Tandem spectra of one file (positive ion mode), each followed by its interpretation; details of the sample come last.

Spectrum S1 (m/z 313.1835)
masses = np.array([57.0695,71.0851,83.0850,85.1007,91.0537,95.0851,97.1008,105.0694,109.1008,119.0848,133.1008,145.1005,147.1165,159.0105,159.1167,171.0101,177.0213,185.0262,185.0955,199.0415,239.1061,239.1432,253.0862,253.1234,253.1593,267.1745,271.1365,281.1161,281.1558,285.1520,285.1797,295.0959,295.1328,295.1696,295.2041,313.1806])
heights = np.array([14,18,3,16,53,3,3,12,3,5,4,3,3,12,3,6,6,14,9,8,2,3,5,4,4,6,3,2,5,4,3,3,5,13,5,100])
C17H29O3S+; most likely C17H28O3S as [M+H]+. No structure assigned. Likely class: Benzene and substituted derivatives. Confidence 0.94. tR 0.0 min.
Annotated peaks: 313.1806 precursor; 281.1558 C16H25O2S+ (CH4O lost); 199.0415 C9H11O3S+; 185.0262 C8H9O3S+; 171.0101 C7H7O3S+; 159.1167 C12H15+; 159.0105 C6H7O3S+; 147.1165 C11H15+; 145.1005 C11H13+; 133.1008 C10H13+; 119.0848 C9H11+; 109.1008 C8H13+; 105.0694 C8H9+; 97.1008 C7H13+; 95.0851 C7H11+; 91.0537 C7H7+; 85.1007 C6H13+; 83.0850 C6H11+; 71.0851 C5H11+; 57.0695 C4H9+

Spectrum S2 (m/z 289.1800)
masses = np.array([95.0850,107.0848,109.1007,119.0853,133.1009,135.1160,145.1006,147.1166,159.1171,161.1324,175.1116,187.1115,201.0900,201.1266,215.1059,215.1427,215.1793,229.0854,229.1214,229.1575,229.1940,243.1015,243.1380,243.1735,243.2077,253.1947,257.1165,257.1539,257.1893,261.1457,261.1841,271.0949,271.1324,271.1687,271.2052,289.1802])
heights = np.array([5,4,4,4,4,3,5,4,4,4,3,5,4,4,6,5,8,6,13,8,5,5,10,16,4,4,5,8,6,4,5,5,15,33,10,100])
The ion is C18H25O3+. Confidence 0.97. tR 0.1 min.
Annotated peaks: 289.1802 precursor; 271.1687 C18H23O2+ (H2O lost); 261.1841 C17H25O2+ (CO lost); 243.1735 C17H23O+ (CH2O2 lost); 243.1380 C16H19O2+ (C2H6O lost); 229.1575 C16H21O+ (C2H4O2 lost); 229.1214 C15H17O2+ (C3H8O lost); 215.1793 C16H23+ (C2H2O3 lost); 215.1427 C15H19O+ (C3H6O2 lost); 215.1059 C14H15O2+ (C4H10O lost); 201.1266 C14H17O+ (C4H8O2 lost); 201.0900 C13H13O2+ (C5H12O lost); 187.1115 C13H15O+; 175.1116 C12H15O+; 161.1324 C12H17+; 159.1171 C12H15+; 147.1166 C11H15+; 145.1006 C11H13+; 135.1160 C10H15+; 133.1009 C10H13+; 119.0853 C9H11+; 109.1007 C8H13+; 107.0848 C8H11+; 95.0850 C7H11+

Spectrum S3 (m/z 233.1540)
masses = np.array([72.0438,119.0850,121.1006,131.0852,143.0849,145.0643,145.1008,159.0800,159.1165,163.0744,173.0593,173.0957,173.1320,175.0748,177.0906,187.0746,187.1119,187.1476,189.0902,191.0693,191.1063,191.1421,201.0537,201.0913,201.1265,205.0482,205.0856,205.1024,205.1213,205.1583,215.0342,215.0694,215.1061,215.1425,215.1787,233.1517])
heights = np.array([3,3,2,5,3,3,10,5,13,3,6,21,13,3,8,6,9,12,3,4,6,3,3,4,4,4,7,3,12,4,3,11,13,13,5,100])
The ion is C15H21O2+. Confidence 1.00. tR 0.2 min.
Annotated peaks: 233.1517 precursor; 215.1425 C15H19O+ (H2O lost); 205.1583 C14H21O+ (CO lost); 205.1213 C13H17O2+ (C2H4 lost); 201.1265 C14H17O+ (CH4O lost); 191.1421 C13H19O+ (C2H2O lost); 191.1063 C12H15O2+ (C3H6 lost); 189.0902 C12H13O2+ (C3H8 lost); 187.1476 C14H19+ (CH2O2 lost); 187.1119 C13H15O+ (C2H6O lost); 177.0906 C11H13O2+ (C4H8 lost); 175.0748 C11H11O2+ (C4H10 lost); 173.1320 C13H17+ (C2H4O2 lost); 173.0957 C12H13O+ (C3H8O lost); 163.0744 C10H11O2+ (C5H10 lost); 159.1165 C12H15+ (C3H6O2 lost); 159.0800 C11H11O+ (C4H10O lost); 145.1008 C11H13+ (C4H8O2 lost); 145.0643 C10H9O+ (C5H12O lost); 143.0849 C11H11+ (C4H10O2 lost); 131.0852 C10H11+; 121.1006 C9H13+; 119.0850 C9H11+

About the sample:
Source given for the study: environmental samples
MS platform: LTQ Orbitrap Elite
Material: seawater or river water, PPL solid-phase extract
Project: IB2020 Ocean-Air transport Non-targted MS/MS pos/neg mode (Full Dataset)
